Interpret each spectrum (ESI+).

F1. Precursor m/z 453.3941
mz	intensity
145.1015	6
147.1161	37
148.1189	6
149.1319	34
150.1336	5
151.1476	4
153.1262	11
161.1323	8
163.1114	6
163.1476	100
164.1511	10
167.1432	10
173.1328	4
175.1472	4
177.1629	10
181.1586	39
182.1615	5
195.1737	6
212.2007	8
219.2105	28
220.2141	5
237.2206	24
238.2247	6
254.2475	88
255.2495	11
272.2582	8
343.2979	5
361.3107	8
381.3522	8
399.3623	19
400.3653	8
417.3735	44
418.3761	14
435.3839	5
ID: Likely formula C28H52O4 ([M+H]+, ion C28H53O4+). Elutes at 368 s.
Peak assignments: m/z 145.1015 C11H13+ | m/z 147.1161 C11H15+ | m/z 149.1319 C11H17+ | m/z 151.1476 C11H19+ | m/z 153.1262 C10H17O+ | m/z 161.1323 C12H17+ | m/z 163.1114 C11H15O+ | m/z 163.1476 C12H19+ | m/z 167.1432 C11H19O+ | m/z 173.1328 C13H17+ | m/z 175.1472 C13H19+ | m/z 177.1629 C13H21+ | m/z 181.1586 C12H21O+ | m/z 195.1737 C13H23O+ | m/z 219.2105 C16H27+ | m/z 237.2206 C16H29O+ | m/z 399.3623 C28H47O+ (3 H2O lost)
Candidates for C28H52O4 [M+H]+, with the chance of each: 6% C=CCCCCCCCCCC(=O)OC(CCCCCCCCCCCCC)CC(=O)O (in silico) | 4% C=CCCCCCCCCCC(=O)OC(CCCCCCCCCCCCCC)C(=O)O (in silico) | 90% other

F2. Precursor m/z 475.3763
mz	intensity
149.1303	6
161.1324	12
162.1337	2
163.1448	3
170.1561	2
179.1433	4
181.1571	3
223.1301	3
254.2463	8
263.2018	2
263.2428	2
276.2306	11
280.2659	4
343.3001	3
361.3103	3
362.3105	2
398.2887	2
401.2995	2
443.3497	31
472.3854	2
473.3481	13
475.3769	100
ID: Likely formula C28H52O4 ([M+Na]+, ion C28H52NaO4+). Another ion of the same compound would help confirm this. Elutes at 370 s.
Peak assignments: m/z 161.1324 C12H17+ | m/z 179.1433 C12H19O+ | m/z 181.1571 C12H21O+ | m/z 223.1301 C11H20NaO3+ | m/z 361.3103 C24H41O2+ | m/z 401.2995 C24H42NaO3+ (C4H10O lost) | m/z 443.3497 C27H48NaO3+ (CH4O lost) | m/z 475.3769 C28H52NaO4+ (precursor)

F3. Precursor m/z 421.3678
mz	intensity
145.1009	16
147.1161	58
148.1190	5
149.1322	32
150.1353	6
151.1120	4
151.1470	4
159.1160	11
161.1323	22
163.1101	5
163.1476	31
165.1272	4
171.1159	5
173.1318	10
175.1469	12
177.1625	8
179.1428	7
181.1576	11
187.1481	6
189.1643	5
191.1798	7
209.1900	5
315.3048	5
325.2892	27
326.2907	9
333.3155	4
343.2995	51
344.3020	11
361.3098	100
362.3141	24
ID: Composition C27H49O3+; not identified further. Elutes at 371 s.
Peak assignments: m/z 145.1009 C11H13+ | m/z 147.1161 C11H15+ | m/z 149.1322 C11H17+ | m/z 151.1120 C10H15O+ | m/z 151.1470 C11H19+ | m/z 159.1160 C12H15+ | m/z 161.1323 C12H17+ | m/z 163.1476 C12H19+ | m/z 165.1272 C11H17O+ | m/z 171.1159 C13H15+ | m/z 173.1318 C13H17+ | m/z 175.1469 C13H19+ | m/z 177.1625 C13H21+ | m/z 179.1428 C12H19O+ | m/z 181.1576 C12H21O+ | m/z 187.1481 C14H19+ | m/z 209.1900 C14H25O+ | m/z 315.3048 C23H39+ | m/z 343.2995 C24H39O+ (C3H10O2 lost) | m/z 361.3098 C24H41O2+ (C3H8O lost)

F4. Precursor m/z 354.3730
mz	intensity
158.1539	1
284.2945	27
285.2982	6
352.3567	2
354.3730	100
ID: Likely formula C23H47NO ([M+H]+, ion C23H48NO+). Elutes at 366 s.
Peak assignments: m/z 158.1539 C9H20NO+ | m/z 284.2945 C18H38NO+ (C5H10 lost) | m/z 354.3730 C23H48NO+ (precursor)

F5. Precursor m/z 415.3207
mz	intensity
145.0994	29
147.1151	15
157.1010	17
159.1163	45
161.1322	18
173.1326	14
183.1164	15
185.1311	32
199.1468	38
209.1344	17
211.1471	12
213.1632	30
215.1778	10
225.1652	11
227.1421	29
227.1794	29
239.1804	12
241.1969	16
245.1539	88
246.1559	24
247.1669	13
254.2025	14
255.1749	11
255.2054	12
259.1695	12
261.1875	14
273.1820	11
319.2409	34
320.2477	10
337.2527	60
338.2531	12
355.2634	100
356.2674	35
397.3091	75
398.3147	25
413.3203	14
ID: Composition C27H43O3+; not identified further. Elutes at 360 s.
Peak assignments: m/z 157.1010 C12H13+ | m/z 159.1163 C12H15+ | m/z 161.1322 C12H17+ | m/z 173.1326 C13H17+ | m/z 183.1164 C14H15+ | m/z 185.1311 C14H17+ | m/z 199.1468 C15H19+ | m/z 211.1471 C16H19+ | m/z 213.1632 C16H21+ | m/z 215.1778 C16H23+ | m/z 227.1421 C16H19O+ | m/z 227.1794 C17H23+ | m/z 254.2025 C19H26+• | m/z 319.2409 C24H31+ (C3H12O3 lost) | m/z 337.2527 C24H33O+ (C3H10O2 lost) | m/z 355.2634 C24H35O2+ (C3H8O lost) | m/z 397.3091 C27H41O2+ (H2O lost)

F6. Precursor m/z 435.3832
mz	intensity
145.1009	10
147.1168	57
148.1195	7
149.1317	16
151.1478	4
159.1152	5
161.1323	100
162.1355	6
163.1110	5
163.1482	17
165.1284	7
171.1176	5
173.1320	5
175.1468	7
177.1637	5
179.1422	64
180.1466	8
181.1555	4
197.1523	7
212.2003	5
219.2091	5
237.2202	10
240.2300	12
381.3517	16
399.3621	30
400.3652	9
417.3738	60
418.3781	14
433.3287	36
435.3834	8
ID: Composition C28H51O3+; not identified further. Elutes at 374 s.
Peak assignments: m/z 145.1009 C11H13+ | m/z 147.1168 C11H15+ | m/z 149.1317 C11H17+ | m/z 151.1478 C11H19+ | m/z 161.1323 C12H17+ | m/z 163.1110 C11H15O+ | m/z 163.1482 C12H19+ | m/z 173.1320 C13H17+ | m/z 175.1468 C13H19+ | m/z 177.1637 C13H21+ | m/z 179.1422 C12H19O+ | m/z 197.1523 C12H21O2+ | m/z 219.2091 C16H27+ | m/z 237.2202 C16H29O+ | m/z 381.3517 C28H45+ (3 H2O lost) | m/z 399.3621 C28H47O+ (2 H2O lost) | m/z 435.3834 C28H51O3+ (precursor)

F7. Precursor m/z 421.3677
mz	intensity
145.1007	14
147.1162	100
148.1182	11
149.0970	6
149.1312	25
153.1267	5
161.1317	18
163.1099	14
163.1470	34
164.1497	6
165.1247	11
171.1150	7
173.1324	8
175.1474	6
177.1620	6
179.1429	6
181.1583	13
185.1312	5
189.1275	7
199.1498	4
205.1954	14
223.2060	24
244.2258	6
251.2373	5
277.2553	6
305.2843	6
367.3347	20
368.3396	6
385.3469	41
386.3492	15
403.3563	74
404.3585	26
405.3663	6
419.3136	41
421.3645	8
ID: Composition C27H49O3+; not identified further. Elutes at 359 s.
Peak assignments: m/z 145.1007 C11H13+ | m/z 147.1162 C11H15+ | m/z 149.1312 C11H17+ | m/z 153.1267 C10H17O+ | m/z 161.1317 C12H17+ | m/z 163.1470 C12H19+ | m/z 173.1324 C13H17+ | m/z 175.1474 C13H19+ | m/z 179.1429 C12H19O+ | m/z 181.1583 C12H21O+ | m/z 185.1312 C14H17+ | m/z 189.1275 C13H17O+ | m/z 367.3347 C27H43+ (3 H2O lost) | m/z 403.3563 C27H47O2+ (H2O lost) | m/z 421.3645 C27H49O3+ (precursor)

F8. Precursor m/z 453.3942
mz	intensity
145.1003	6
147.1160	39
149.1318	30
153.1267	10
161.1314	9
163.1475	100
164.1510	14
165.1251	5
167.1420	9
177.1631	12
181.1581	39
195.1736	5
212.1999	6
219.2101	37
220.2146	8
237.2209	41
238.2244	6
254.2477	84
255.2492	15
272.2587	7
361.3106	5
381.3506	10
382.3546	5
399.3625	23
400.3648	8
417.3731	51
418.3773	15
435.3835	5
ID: Likely formula C28H52O4 ([M+H]+, ion C28H53O4+). Class: Fatty Acyls. Elutes at 373 s.
Peak assignments: m/z 145.1003 C11H13+ | m/z 147.1160 C11H15+ | m/z 149.1318 C11H17+ | m/z 153.1267 C10H17O+ | m/z 161.1314 C12H17+ | m/z 163.1475 C12H19+ | m/z 167.1420 C11H19O+ | m/z 177.1631 C13H21+ | m/z 181.1581 C12H21O+ | m/z 195.1736 C13H23O+ | m/z 219.2101 C16H27+ | m/z 237.2209 C16H29O+ | m/z 381.3506 C28H45+ (H8O4 lost) | m/z 435.3835 C28H51O3+ (H2O lost)
Candidates for C28H52O4 [M+H]+, with the chance of each: 6% C=CCCCCCCCCCC(=O)OC(CCCCCCCCCCCCC)CC(=O)O (in silico) | 4% C=CCCCCCCCCCC(=O)OC(CCCCCCCCCCCCCC)C(=O)O (in silico) | 90% other

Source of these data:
Mass spectrometer: maXis
Run type: standard
Material: synthetic acyl ester mixture with fatty acid C12:1
Method: LC-MS/MS, maXis Q-ToF, positive mode
Dataset: Synthetic mixtures of acyl esters
Tags: acyl esters, lipid
MassIVE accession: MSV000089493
